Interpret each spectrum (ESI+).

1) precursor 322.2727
81.076 : 0.142; 93.067 : 0.170; 107.078 : 0.109; 109.099 : 0.121 C8H13+; 109.149 : 0.116; 119.084 : 0.214 C9H11+; 121.107 : 0.116; 125.105 : 0.147; 131.087 : 0.285 C10H11+; 133.100 : 0.214 C10H13+; 145.104 : 0.110; 147.118 : 0.561 C11H15+; 159.113 : 0.180; 165.127 : 0.107 C11H17O+; 173.139 : 0.305; 187.146 : 0.238; 213.167 : 0.156; 229.195 : 0.494 C17H25+ (loss of C3H11NO2); 231.173 : 0.159; 241.197 : 0.219 C18H25+ (loss of C2H11NO2); 269.224 : 0.315 C20H29+ (loss of 2 H2O + NH3); 287.235 : 1.000 C20H31O+ (loss of H2O + NH3)
Ion formula C20H36NO2+; adduct and structure open. RT = 364 s

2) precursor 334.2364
81.070 : 0.022; 95.085 : 0.037; 97.099 : 0.015; 137.131 : 0.124 C10H17+; 161.060 : 0.135 C10H9O2+; 163.078 : 0.029; 163.108 : 0.017; 173.134 : 0.017; 175.078 : 0.032; 183.112 : 0.023; 187.076 : 0.019; 197.133 : 0.017; 201.133 : 0.018; 203.107 : 0.044 C13H15O2+; 215.102 : 0.019; 217.121 : 0.018; 229.125 : 0.032; 243.139 : 0.034; 255.171 : 0.015; 299.199 : 1.000 C20H27O2+ (loss of H2O + NH3); 300.209 : 0.028; 317.208 : 0.032
Ion C20H32NO3+, likely [M+NH4]+ of C20H28O3; structure open. RT = 379 s

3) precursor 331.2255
78.983 : 0.077; 105.068 : 0.034; 119.896 : 0.069; 133.064 : 0.324 C9H9O+; 142.869 : 0.048; 147.081 : 0.208 C10H11O+; 149.064 : 0.099; 161.060 : 1.000 C10H9O2+; 161.081 : 0.222; 162.059 : 0.052; 175.073 : 0.124; 189.136 : 0.055; 193.085 : 0.182 C11H13O3+; 207.103 : 0.052 C12H15O3+; 271.156 : 0.042; 271.201 : 0.134; 295.165 : 0.039; 299.200 : 0.110 C20H27O2+ (loss of CH4O)
Ion formula C21H31O3+; adduct and structure open. RT = 500 s

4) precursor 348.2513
95.086 : 0.175 C7H11+; 119.086 : 0.236 C9H11+; 129.073 : 0.083; 133.062 : 0.134; 137.133 : 0.929 C10H17+; 145.098 : 0.128; 147.080 : 0.140 C10H11O+; 151.079 : 0.098; 161.058 : 0.312 C10H9O2+; 173.129 : 0.164; 175.075 : 1.000 C11H11O2+; 189.126 : 0.089 C13H17O+; 193.084 : 0.224 C11H13O3+; 201.086 : 0.251; 201.127 : 0.089 C14H17O+; 207.108 : 0.103; 215.186 : 0.080; 217.123 : 0.123 C14H17O2+; 229.119 : 0.129; 271.201 : 0.095; 281.190 : 0.095 C20H25O+ (loss of CH9NO2); 299.199 : 0.723 C20H27O2+ (loss of CH7NO)
Ion C21H34NO3+, likely [M+NH4]+ of C21H30O3; structure open. RT = 569 s

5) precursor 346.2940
79.054 : 0.248 C6H7+; 81.069 : 0.594 C6H9+; 83.086 : 0.218 C6H11+; 91.052 : 0.297; 93.070 : 0.522 C7H9+; 95.086 : 0.792 C7H11+; 97.100 : 0.309 C7H13+; 107.084 : 0.319 C8H11+; 109.100 : 0.829 C8H13+; 111.086 : 0.204; 119.089 : 0.466; 121.101 : 0.478 C9H13+; 123.082 : 0.299 C8H11O+; 123.115 : 0.333 C9H15+; 133.101 : 0.254 C10H13+; 147.119 : 0.567; 149.132 : 0.275 C11H17+; 161.134 : 0.545 C12H17+; 165.164 : 0.239 C12H21+; 175.147 : 0.255 C13H19+; 245.225 : 1.000 C18H29+; 263.236 : 0.723 C18H31O+ (loss of CH9NO3)
Ion C19H40NO4+, likely [M+NH4]+ of C19H36O4; structure open. RT = 617 s

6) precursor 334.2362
95.094 : 0.097; 123.116 : 0.942 C9H15+; 131.087 : 0.210; 133.100 : 0.190 C10H13+; 143.089 : 0.168; 157.101 : 0.194 C12H13+; 161.059 : 0.697 C10H9O2+; 163.077 : 0.513; 169.101 : 0.111 C13H13+; 177.093 : 0.181 C11H13O2+; 183.118 : 0.109 C14H15+; 189.087 : 0.115; 197.135 : 0.132; 203.106 : 0.170 C13H15O2+; 215.108 : 0.105; 229.117 : 0.117; 243.138 : 0.165; 253.195 : 0.486 C19H25+ (loss of CH7NO3); 271.201 : 0.171; 299.199 : 1.000 C20H27O2+ (loss of H2O + NH3); 317.211 : 0.854 C20H29O3+ (loss of NH3); 318.206 : 0.105 C19H28NO3+ (loss of CH4)
Ion C20H32NO3+, likely [M+NH4]+ of C20H28O3; structure open. RT = 313 s

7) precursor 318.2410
95.089 : 0.022; 117.067 : 0.024; 123.115 : 0.026; 125.130 : 0.048 C9H17+; 131.085 : 0.025; 137.133 : 0.099 C10H17+; 145.096 : 0.020; 149.131 : 0.028; 163.075 : 0.490 C10H11O2+; 173.130 : 0.043; 177.090 : 0.133 C11H13O2+; 199.146 : 0.033; 203.103 : 0.042; 205.118 : 0.030; 217.121 : 0.045 C14H17O2+; 219.138 : 0.056 C14H19O2+ (loss of C6H13N); 227.185 : 0.020; 255.209 : 0.041 C19H27+ (loss of CH5NO2); 283.218 : 0.022; 301.215 : 1.000 C20H29O2+ (loss of NH3); 301.266 : 0.037; 302.219 : 0.027
Ion formula C20H32NO2+; adduct and structure open. RT = 546 s

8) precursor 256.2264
81.070 : 0.777 C6H9+; 95.086 : 1.000 C7H11+; 100.077 : 0.128; 105.084 : 0.101; 108.085 : 0.116; 109.104 : 0.109; 133.100 : 0.163 C10H13+; 139.107 : 0.043; 147.115 : 0.126; 177.161 : 0.089; 179.135 : 0.087; 179.175 : 0.118; 191.949 : 0.083; 203.177 : 0.072 C15H23+ (loss of 2 H2O + NH3)
Ion formula C15H30NO2+; adduct and structure open. RT = 673 s

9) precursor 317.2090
81.073 : 0.083; 117.069 : 0.259 C9H9+; 119.083 : 0.272; 121.101 : 0.093 C9H13+; 123.120 : 0.251; 135.076 : 0.125; 143.085 : 0.242 C11H11+; 145.104 : 0.161; 149.100 : 0.103; 157.101 : 0.305 C12H13+; 163.075 : 0.702 C10H11O2+; 177.092 : 0.159 C11H13O2+; 183.116 : 0.273 C14H15+; 185.097 : 0.117 C13H13O+; 199.168 : 0.099 C12H23O2+; 203.099 : 0.120; 229.118 : 0.112; 239.141 : 0.085 C17H19O+ (loss of C3H10O2); 253.191 : 0.290; 281.184 : 0.158; 299.193 : 0.137; 317.212 : 1.000 C20H29O3+ (precursor)
Ion C20H29O3+, likely [M+H]+ of C20H28O3; structure open. Likely class: Prenol lipids. RT = 180 s

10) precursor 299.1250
89.945 : 0.040; 99.083 : 0.046; 109.139 : 0.043; 114.961 : 0.060; 130.939 : 1.000 H4O2PS2+; 147.040 : 0.067; 148.948 : 0.143; 153.008 : 0.066; 187.000 : 0.980 C4H12O2PS2+; 188.001 : 0.050; 209.082 : 0.033; 250.963 : 0.053
Ion C12H28O2PS2+, likely [M+H]+ of C12H27O2PS2; structure open. RT = 688 s.
Structure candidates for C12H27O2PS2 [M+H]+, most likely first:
  1-bis(butylsulfanyl)phosphoryloxybutane, CCCCOP(=O)(SCCCC)SCCCC (0.16)
  CC(C)COP(=O)(SCC(C)C)SCC(C)C (0.12)
  2-bis(butan-2-ylsulfanyl)phosphoryloxybutane, CCC(C)OP(=O)(SC(C)CC)SC(C)CC (0.03)
  none of these (0.69)

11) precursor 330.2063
91.051 : 0.052; 95.084 : 0.053 C7H11+; 107.047 : 0.065 C7H7O+; 107.097 : 0.061; 123.078 : 0.105; 133.068 : 0.065; 147.115 : 0.066 C11H15+; 149.018 : 0.150; 160.048 : 0.053; 161.063 : 0.051; 163.107 : 0.153; 169.116 : 0.067; 175.124 : 0.060; 195.109 : 0.103; 207.113 : 0.083; 235.106 : 0.081; 235.129 : 0.054; 237.124 : 0.057; 249.156 : 0.061; 280.172 : 0.052 C19H22NO+ (loss of CH6O2); 295.162 : 0.078; 313.178 : 1.000 C20H25O3+ (loss of NH3)
Ion formula C20H28NO3+; adduct and structure open. Another ion of the same compound would help confirm this. RT = 422 s

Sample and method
Source: Euphorbia abdelkuri
Instrument: Maxis II q-TOF
Preparation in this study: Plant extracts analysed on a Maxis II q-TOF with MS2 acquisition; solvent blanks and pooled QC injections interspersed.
Data set: Various plant parts
Keywords: Euphorbia, LC-MS
